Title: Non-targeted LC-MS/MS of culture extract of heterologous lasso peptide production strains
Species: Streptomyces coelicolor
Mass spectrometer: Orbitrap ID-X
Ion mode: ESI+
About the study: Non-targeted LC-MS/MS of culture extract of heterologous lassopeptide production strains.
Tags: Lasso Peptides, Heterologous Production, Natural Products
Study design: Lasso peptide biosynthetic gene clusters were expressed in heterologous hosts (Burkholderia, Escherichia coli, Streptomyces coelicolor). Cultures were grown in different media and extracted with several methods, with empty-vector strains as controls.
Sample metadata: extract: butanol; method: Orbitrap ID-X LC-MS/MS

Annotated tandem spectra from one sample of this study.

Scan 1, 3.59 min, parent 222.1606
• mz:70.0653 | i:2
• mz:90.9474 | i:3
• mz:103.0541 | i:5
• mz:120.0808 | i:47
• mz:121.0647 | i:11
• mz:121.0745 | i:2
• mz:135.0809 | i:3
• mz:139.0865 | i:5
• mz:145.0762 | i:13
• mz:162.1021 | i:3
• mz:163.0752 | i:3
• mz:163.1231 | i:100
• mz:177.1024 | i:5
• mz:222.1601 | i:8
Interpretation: Ion C12H20N3O+, likely [M+H]+ of C12H19N3O; structure open.
Structure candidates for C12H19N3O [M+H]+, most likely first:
- CC(CC(N)=O)NCCc1ccc(N)cc1 (in silico), p=0.20
- something else, p=0.80
Peaks:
- 103.0541 = C8H7+ loss of C4H13N3O
- 120.0808 = C8H10N+ loss of C4H10N2O
- 121.0647 = C8H9O+ loss of C4H11N3
- 139.0865 = C7H11N2O+ loss of C5H9N
- 145.0762 = C9H9N2+ loss of C3H11NO
- 163.1231 = C10H15N2+ loss of C2H5NO
- 177.1024 = C10H13N2O+ loss of C2H7N
- 222.1601 = C12H20N3O+ precursor

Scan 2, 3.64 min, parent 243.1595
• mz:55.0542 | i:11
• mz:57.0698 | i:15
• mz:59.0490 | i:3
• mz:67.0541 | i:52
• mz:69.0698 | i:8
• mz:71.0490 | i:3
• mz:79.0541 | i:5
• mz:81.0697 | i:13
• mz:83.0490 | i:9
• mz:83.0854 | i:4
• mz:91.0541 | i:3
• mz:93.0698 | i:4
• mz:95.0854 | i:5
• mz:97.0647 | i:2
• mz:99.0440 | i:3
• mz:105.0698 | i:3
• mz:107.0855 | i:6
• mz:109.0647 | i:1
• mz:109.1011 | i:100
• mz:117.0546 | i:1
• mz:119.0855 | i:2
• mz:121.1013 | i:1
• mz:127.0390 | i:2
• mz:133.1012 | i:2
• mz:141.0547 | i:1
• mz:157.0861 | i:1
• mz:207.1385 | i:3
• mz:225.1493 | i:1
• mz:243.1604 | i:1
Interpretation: Ion C13H23O4+, likely [M+H]+ of C13H22O4; structure open.
Peaks:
- 55.0542 = C4H7+ loss of C9H16O4
- 57.0698 = C4H9+ loss of C9H14O4
- 67.0541 = C5H7+ loss of C8H16O4
- 69.0698 = C5H9+ loss of C8H14O4
- 79.0541 = C6H7+ loss of C7H16O4
- 81.0697 = C6H9+ loss of C7H14O4
- 83.0490 = C5H7O+ loss of C8H16O3
- 83.0854 = C6H11+ loss of C7H12O4
- 93.0698 = C7H9+ loss of C6H14O4
- 95.0854 = C7H11+ loss of C6H12O4
- 107.0855 = C8H11+ loss of C5H12O4
- 109.1011 = C8H13+ loss of C5H10O4
- 243.1604 = C13H23O4+ precursor

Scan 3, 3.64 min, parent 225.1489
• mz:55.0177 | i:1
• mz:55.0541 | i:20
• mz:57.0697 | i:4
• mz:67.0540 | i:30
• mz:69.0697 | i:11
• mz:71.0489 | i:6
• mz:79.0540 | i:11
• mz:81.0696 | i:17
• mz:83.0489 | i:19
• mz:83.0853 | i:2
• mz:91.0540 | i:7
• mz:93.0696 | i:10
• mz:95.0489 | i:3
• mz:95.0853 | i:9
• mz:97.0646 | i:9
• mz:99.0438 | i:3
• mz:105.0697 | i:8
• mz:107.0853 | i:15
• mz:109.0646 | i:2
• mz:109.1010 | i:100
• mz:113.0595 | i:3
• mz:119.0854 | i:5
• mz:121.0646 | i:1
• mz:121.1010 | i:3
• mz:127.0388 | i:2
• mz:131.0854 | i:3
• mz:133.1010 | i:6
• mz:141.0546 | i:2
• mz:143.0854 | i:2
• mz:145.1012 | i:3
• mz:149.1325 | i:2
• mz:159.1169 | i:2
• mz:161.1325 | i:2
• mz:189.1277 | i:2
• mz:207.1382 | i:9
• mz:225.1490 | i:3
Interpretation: The ion is C13H21O3+.
Peaks:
- 55.0541 = C4H7+ loss of C9H14O3
- 57.0697 = C4H9+ loss of C9H12O3
- 67.0540 = C5H7+ loss of C8H14O3
- 69.0697 = C5H9+ loss of C8H12O3
- 71.0489 = C4H7O+ loss of C9H14O2
- 79.0540 = C6H7+ loss of C7H14O3
- 81.0696 = C6H9+ loss of C7H12O3
- 83.0489 = C5H7O+ loss of C8H14O2
- 91.0540 = C7H7+ loss of C6H14O3
- 93.0696 = C7H9+ loss of C6H12O3
- 95.0853 = C7H11+ loss of C6H10O3
- 97.0646 = C6H9O+ loss of C7H12O2
- 105.0697 = C8H9+ loss of C5H12O3
- 107.0853 = C8H11+ loss of C5H10O3
- 109.1010 = C8H13+ loss of C5H8O3
- 119.0854 = C9H11+ loss of C4H10O3
- 133.1010 = C10H13+ loss of C3H8O3
- 207.1382 = C13H19O2+ loss of H2O
- 225.1490 = C13H21O3+ precursor

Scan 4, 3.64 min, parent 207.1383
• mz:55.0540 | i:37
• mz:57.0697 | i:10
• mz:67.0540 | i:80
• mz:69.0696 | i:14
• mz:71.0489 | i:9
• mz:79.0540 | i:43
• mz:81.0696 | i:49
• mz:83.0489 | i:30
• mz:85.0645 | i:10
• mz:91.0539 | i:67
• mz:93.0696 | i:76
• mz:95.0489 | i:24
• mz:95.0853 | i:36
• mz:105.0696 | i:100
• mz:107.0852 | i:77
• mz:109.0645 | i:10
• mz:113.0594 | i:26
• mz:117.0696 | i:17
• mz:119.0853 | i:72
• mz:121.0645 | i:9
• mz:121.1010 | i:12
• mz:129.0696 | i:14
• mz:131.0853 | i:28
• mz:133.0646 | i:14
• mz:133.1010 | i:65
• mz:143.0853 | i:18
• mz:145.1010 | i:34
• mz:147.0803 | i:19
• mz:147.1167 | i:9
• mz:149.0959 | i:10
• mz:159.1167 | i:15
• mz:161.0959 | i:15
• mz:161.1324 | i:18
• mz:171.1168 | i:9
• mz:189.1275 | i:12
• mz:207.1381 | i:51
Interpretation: The ion is C13H19O2+.
Peaks:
- 55.0540 = C4H7+ loss of C9H12O2
- 57.0697 = C4H9+ loss of C9H10O2
- 67.0540 = C5H7+ loss of C8H12O2
- 69.0696 = C5H9+ loss of C8H10O2
- 71.0489 = C4H7O+ loss of C9H12O
- 79.0540 = C6H7+ loss of C7H12O2
- 81.0696 = C6H9+ loss of C7H10O2
- 83.0489 = C5H7O+ loss of C8H12O
- 85.0645 = C5H9O+ loss of C8H10O
- 91.0539 = C7H7+ loss of C6H12O2
- 93.0696 = C7H9+ loss of C6H10O2
- 95.0489 = C6H7O+ loss of C7H12O
- 95.0853 = C7H11+ loss of C6H8O2
- 105.0696 = C8H9+ loss of C5H10O2
- 107.0852 = C8H11+ loss of C5H8O2
- 109.0645 = C7H9O+ loss of C6H10O
- 113.0594 = C6H9O2+ loss of C7H10
- 117.0696 = C9H9+ loss of C4H10O2
- 119.0853 = C9H11+ loss of C4H8O2
- 121.0645 = C8H9O+ loss of C5H10O
- 121.1010 = C9H13+ loss of C4H6O2
- 129.0696 = C10H9+ loss of C3H10O2
- 131.0853 = C10H11+ loss of C3H8O2
- 133.0646 = C9H9O+ loss of C4H10O
- 133.1010 = C10H13+ loss of C3H6O2
- 143.0853 = C11H11+ loss of C2H8O2
- 145.1010 = C11H13+ loss of C2H6O2
- 147.0803 = C10H11O+ loss of C3H8O
- 147.1167 = C11H15+ loss of C2H4O2
- 149.0959 = C10H13O+ loss of C3H6O
- 159.1167 = C12H15+ loss of CH4O2
- 161.0959 = C11H13O+ loss of C2H6O
- 161.1324 = C12H17+ loss of CH2O2
- 171.1168 = C13H15+ loss of 2 H2O
- 189.1275 = C13H17O+ loss of H2O
- 207.1381 = C13H19O2+ precursor

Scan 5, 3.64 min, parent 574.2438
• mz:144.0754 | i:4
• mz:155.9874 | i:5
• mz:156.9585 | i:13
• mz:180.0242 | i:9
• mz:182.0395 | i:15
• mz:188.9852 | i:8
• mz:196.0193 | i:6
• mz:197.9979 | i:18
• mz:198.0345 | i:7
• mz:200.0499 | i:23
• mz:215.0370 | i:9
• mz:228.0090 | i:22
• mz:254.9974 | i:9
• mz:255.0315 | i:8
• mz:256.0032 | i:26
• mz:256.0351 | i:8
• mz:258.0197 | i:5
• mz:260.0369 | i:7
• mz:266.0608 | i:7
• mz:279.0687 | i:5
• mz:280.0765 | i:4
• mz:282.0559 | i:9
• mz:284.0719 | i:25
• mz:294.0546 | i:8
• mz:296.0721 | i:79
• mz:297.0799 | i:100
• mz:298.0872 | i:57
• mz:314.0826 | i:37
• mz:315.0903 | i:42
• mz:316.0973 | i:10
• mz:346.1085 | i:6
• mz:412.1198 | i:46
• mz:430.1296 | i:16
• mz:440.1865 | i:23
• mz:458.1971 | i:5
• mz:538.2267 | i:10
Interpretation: Unassigned.

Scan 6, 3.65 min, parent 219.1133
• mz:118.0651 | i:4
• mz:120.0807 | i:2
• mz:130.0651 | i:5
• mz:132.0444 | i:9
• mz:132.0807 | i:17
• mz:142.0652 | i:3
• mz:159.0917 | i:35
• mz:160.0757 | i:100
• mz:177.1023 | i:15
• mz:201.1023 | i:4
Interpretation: Ion C12H15N2O2+, likely [M+H]+ of C12H14N2O2; structure open. Class: Indoles and derivatives.
Structure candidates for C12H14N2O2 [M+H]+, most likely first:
- N-Acetylserotonin, CC(=O)NCCc1c[nH]c2ccc(O)cc12, p=0.11
- 3a-acetoxyl-1,2,3,3a,8,8a-hexahydropyrrolo-[2,3-b]indol, CC(=O)OC12CCNC1Nc1ccccc12, p=0.03
- something else, p=0.86
Peaks:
- 118.0651 = C8H8N+ loss of C4H7NO2
- 130.0651 = C9H8N+ loss of C3H7NO2
- 132.0444 = C8H6NO+ loss of C4H9NO
- 132.0807 = C9H10N+ loss of C3H5NO2
- 159.0917 = C10H11N2+ loss of C2H4O2
- 160.0757 = C10H10NO+ loss of C2H5NO
- 177.1023 = C10H13N2O+ loss of C2H2O

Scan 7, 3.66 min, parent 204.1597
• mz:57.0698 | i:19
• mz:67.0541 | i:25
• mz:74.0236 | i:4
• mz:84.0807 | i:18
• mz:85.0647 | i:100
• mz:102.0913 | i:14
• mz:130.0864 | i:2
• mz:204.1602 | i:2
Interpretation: The ion is C10H22NO3+.
Peaks:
- 57.0698 = C4H9+ loss of C6H13NO3
- 67.0541 = C5H7+ loss of C5H15NO3
- 84.0807 = C5H10N+ loss of C5H12O3
- 85.0647 = C5H9O+ loss of C5H13NO2
- 102.0913 = C5H12NO+ loss of C5H10O2
- 204.1602 = C10H22NO3+ precursor

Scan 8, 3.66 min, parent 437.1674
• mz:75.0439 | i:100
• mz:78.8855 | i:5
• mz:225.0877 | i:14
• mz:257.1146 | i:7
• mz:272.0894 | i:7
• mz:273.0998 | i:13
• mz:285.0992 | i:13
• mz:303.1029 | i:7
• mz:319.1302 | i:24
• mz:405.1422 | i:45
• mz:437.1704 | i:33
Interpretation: Not annotated.

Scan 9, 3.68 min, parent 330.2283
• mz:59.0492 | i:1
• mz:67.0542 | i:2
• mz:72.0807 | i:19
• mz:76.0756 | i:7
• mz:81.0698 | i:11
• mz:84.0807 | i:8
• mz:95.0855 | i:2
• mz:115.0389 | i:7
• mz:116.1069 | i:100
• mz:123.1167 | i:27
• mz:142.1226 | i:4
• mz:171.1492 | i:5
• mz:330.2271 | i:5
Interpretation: Ion C17H32NO5+, likely [M+H]+ of C17H31NO5; structure open. Class: Fatty Acyls.
Structure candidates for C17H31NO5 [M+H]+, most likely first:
- COCCN1C(C)(C)CC(OC(=O)CCCC(=O)O)CC1(C)C (in silico), p=0.09
- COCCN1C(C)(C)CC(OC(=O)CCC(=O)OC)CC1(C)C (in silico), p=0.06
- something else, p=0.85
Peaks:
- 72.0807 = C4H10N+
- 76.0756 = C3H10NO+
- 81.0698 = C6H9+
- 84.0807 = C5H10N+
- 115.0389 = C5H7O3+
- 116.1069 = C6H14NO+
- 123.1167 = C9H15+
- 142.1226 = C8H16NO+ loss of C9H16O4
- 330.2271 = C17H32NO5+ precursor

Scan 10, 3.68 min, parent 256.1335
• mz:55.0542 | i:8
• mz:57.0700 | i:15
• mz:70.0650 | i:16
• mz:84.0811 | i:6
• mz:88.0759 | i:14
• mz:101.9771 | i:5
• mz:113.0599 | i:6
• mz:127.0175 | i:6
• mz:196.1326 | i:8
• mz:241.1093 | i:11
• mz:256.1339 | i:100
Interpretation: The ion is C16H18NO2+.
Peaks:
- 55.0542 = C4H7+
- 57.0700 = C4H9+ loss of C12H9NO2
- 70.0650 = C4H8N+ loss of C12H10O2
- 84.0811 = C5H10N+ loss of C11H8O2
- 88.0759 = C4H10NO+ loss of C12H8O
- 113.0599 = C6H9O2+ loss of C10H9N
- 241.1093 = C15H15NO2+•
- 256.1339 = C16H18NO2+ precursor

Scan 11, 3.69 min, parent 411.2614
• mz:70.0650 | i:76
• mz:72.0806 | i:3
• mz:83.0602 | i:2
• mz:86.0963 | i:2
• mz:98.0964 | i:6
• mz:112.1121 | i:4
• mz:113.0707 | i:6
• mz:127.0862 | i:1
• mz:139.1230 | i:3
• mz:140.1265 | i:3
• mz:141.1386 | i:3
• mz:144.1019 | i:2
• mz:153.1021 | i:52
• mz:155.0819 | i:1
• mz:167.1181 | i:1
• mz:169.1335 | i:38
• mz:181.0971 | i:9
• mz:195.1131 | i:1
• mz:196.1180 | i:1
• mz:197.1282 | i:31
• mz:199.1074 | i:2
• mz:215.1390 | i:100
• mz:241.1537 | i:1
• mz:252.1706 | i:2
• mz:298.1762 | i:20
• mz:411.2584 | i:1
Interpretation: Ion C20H35N4O5+, likely [M+H]+ of C20H34N4O5; structure open. Class: Polypeptides.
Peaks:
- 70.0650 = C4H8N+
- 98.0964 = C6H12N+
- 112.1121 = C7H14N+
- 113.0707 = C5H9N2O+
- 153.1021 = C8H13N2O+
- 169.1335 = C9H17N2O+
- 181.0971 = C9H13N2O2+
- 197.1282 = C10H17N2O2+
- 215.1390 = C10H19N2O3+ loss of C10H16N2O2
- 298.1762 = C14H24N3O4+ loss of C6H11NO
- 411.2584 = C20H35N4O5+ precursor

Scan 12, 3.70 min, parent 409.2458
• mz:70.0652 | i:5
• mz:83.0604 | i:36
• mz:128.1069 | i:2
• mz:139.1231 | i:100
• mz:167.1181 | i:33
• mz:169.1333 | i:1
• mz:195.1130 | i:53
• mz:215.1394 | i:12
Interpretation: Ion C20H33N4O5+, likely [M+H]+ of C20H32N4O5; structure open. Class: Carboxylic acids and derivatives.
Peaks:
- 70.0652 = C4H8N+
- 83.0604 = C4H7N2+
- 139.1231 = C8H15N2+
- 167.1181 = C9H15N2O+
- 195.1130 = C10H15N2O2+
- 215.1394 = C10H19N2O3+ loss of C10H14N2O2

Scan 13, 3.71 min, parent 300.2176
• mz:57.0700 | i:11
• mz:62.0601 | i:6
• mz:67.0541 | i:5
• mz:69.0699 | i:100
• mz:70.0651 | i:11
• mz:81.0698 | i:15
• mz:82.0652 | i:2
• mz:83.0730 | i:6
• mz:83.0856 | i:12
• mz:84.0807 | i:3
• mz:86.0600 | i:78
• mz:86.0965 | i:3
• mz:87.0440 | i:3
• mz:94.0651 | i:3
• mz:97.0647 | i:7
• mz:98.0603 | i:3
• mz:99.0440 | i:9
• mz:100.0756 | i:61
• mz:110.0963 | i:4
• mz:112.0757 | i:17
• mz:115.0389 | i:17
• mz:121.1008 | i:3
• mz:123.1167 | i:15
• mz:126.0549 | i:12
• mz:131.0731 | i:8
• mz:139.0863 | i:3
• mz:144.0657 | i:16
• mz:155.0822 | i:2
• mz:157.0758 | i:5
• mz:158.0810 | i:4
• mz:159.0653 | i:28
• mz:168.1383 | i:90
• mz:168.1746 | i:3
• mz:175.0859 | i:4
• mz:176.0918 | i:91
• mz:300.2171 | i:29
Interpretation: The ion is C16H30NO4+.
Peaks:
- 57.0700 = C4H9+
- 62.0601 = C2H8NO+
- 67.0541 = C5H7+
- 69.0699 = C5H9+
- 70.0651 = C4H8N+
- 81.0698 = C6H9+
- 83.0856 = C6H11+
- 86.0600 = C4H8NO+
- 97.0647 = C6H9O+
- 99.0440 = C5H7O2+
- 100.0756 = C5H10NO+
- 110.0963 = C7H12N+ loss of C9H18O4
- 112.0757 = C6H10NO+ loss of C10H20O3
- 115.0389 = C5H7O3+ loss of C11H23NO
- 123.1167 = C9H15+ loss of C7H15NO4
- 126.0549 = C6H8NO2+ loss of C10H22O2
- 144.0657 = C6H10NO3+ loss of C10H20O
- 159.0653 = C7H11O4+ loss of C9H19N
- 168.1383 = C10H18NO+ loss of C6H12O3
- 176.0918 = C7H14NO4+ loss of C9H16
- 300.2171 = C16H30NO4+ precursor

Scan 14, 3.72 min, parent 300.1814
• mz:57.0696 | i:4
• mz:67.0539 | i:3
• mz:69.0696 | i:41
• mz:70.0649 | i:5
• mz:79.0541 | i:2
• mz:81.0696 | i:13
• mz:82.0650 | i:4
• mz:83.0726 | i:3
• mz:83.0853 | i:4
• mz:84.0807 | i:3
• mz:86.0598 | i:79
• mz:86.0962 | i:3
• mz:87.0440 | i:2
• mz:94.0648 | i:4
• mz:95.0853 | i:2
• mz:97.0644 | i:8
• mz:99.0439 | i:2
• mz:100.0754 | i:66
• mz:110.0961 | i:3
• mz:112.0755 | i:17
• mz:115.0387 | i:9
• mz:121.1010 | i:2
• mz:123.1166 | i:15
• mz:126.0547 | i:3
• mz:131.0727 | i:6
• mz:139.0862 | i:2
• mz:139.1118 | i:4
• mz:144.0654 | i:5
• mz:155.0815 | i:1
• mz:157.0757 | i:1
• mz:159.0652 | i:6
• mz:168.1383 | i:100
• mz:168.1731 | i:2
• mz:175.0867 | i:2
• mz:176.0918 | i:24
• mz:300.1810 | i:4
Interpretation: The ion is C15H26NO5+.
Peaks:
- 57.0696 = C4H9+
- 69.0696 = C5H9+
- 70.0649 = C4H8N+
- 81.0696 = C6H9+
- 86.0598 = C4H8NO+
- 97.0644 = C6H9O+
- 100.0754 = C5H10NO+
- 112.0755 = C6H10NO+ loss of C9H16O4
- 115.0387 = C5H7O3+ loss of C10H19NO2
- 123.1166 = C9H15+ loss of C6H11NO5
- 144.0654 = C6H10NO3+ loss of C9H16O2
- 159.0652 = C7H11O4+ loss of C8H15NO
- 168.1383 = C10H18NO+ loss of C5H8O4
- 176.0918 = C7H14NO4+ loss of C8H12O
- 300.1810 = C15H26NO5+ precursor

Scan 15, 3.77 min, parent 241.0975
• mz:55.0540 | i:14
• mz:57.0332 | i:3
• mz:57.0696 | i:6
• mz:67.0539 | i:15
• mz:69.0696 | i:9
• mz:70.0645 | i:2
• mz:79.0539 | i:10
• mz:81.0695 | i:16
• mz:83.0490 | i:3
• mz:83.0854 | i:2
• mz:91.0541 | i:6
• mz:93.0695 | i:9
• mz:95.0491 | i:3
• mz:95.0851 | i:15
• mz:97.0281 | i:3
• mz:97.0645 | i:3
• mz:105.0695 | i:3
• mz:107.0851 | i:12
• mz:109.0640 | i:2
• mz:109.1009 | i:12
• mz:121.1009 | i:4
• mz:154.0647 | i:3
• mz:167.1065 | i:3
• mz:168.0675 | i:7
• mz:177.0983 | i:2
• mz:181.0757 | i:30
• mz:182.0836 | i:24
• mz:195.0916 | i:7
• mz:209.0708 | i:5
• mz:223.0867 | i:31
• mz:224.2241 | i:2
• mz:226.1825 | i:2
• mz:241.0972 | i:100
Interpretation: Ion C14H13N2O2+, likely [M+H]+ of C14H12N2O2; structure open.
Peaks:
- 55.0540 = C4H7+ loss of C10H6N2O2
- 57.0332 = C3H5O+ loss of C11H8N2O
- 67.0539 = C5H7+ loss of C9H6N2O2
- 70.0645 = C4H8N+ loss of C10H5NO2
- 79.0539 = C6H7+ loss of C8H6N2O2
- 81.0695 = C6H9+ loss of C8H4N2O2
- 83.0490 = C5H7O+ loss of C9H6N2O
- 91.0541 = C7H7+ loss of C7H6N2O2
- 93.0695 = C7H9+ loss of C7H4N2O2
- 95.0491 = C6H7O+ loss of C8H6N2O
- 97.0281 = C5H5O2+ loss of C9H8N2
- 97.0645 = C6H9O+ loss of C8H4N2O
- 105.0695 = C8H9+ loss of C6H4N2O2
- 109.0640 = C7H9O+ loss of C7H4N2O
- 154.0647 = C11H8N+ loss of C3H5NO2
- 168.0675 = C11H8N2+•
- 181.0757 = C12H9N2+ loss of C2H4O2
- 182.0836 = C12H10N2+•
- 195.0916 = C13H11N2+ loss of CH2O2
- 209.0708 = C13H9N2O+ loss of CH4O
- 223.0867 = C14H11N2O+ loss of H2O
- 241.0972 = C14H13N2O2+ precursor

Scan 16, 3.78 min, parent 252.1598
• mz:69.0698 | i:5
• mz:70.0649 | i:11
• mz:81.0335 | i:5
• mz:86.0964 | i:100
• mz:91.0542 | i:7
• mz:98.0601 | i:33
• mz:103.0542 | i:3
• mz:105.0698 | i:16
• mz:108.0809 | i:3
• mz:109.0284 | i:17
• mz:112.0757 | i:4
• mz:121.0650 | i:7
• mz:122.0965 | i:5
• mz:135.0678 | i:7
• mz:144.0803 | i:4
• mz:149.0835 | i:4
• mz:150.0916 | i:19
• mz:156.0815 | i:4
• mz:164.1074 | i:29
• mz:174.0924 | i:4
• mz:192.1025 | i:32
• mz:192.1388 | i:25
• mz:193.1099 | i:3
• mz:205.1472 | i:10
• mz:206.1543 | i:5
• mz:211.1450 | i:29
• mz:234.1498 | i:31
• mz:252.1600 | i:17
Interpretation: Ion C14H22NO3+, likely [M+H]+ of C14H21NO3; structure open.
Peaks:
- 69.0698 = C5H9+ loss of C9H13NO3
- 70.0649 = C4H8N+ loss of C10H14O3
- 81.0335 = C5H5O+ loss of C9H17NO2
- 86.0964 = C5H12N+ loss of C9H10O3
- 91.0542 = C7H7+ loss of C7H15NO3
- 98.0601 = C5H8NO+ loss of C9H14O2
- 105.0698 = C8H9+ loss of C6H13NO3
- 109.0284 = C6H5O2+ loss of C8H17NO
- 121.0650 = C8H9O+ loss of C6H13NO2
- 122.0965 = C8H12N+ loss of C6H10O3
- 150.0916 = C9H12NO+ loss of C5H10O2
- 156.0815 = C11H10N+ loss of C3H12O3
- 164.1074 = C10H14NO+ loss of C4H8O2
- 192.1025 = C11H14NO2+ loss of C3H8O
- 192.1388 = C12H18NO+ loss of C2H4O2
- 206.1543 = C13H20NO+ loss of CH2O2
- 252.1600 = C14H22NO3+ precursor

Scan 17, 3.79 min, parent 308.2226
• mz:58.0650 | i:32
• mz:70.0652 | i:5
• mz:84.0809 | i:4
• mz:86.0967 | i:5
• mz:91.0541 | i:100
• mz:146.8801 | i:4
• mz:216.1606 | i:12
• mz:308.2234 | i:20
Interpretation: Best ion formula, uncertain: C18H30NO3+.
Peaks:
- 58.0650 = C3H8N+
- 70.0652 = C4H8N+
- 84.0809 = C5H10N+
- 86.0967 = C5H12N+
- 91.0541 = C7H7+
- 308.2234 = C18H30NO3+ precursor

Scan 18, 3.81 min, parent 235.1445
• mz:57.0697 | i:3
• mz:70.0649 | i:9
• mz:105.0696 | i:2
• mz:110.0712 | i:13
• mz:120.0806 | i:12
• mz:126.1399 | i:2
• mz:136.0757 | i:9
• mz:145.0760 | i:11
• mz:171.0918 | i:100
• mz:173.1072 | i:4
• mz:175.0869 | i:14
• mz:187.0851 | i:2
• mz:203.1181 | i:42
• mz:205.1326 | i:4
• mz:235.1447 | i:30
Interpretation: The ion is C13H19N2O2+.
Peaks:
- 70.0649 = C4H8N+ loss of C9H11NO2
- 120.0806 = C8H10N+ loss of C5H9NO2
- 136.0757 = C8H10NO+ loss of C5H9NO
- 145.0760 = C9H9N2+ loss of C4H10O2
- 171.0918 = C11H11N2+ loss of C2H8O2
- 173.1072 = C11H13N2+ loss of C2H6O2
- 175.0869 = C10H11N2O+ loss of C3H8O
- 203.1181 = C12H15N2O+ loss of CH4O
- 235.1447 = C13H19N2O2+ precursor
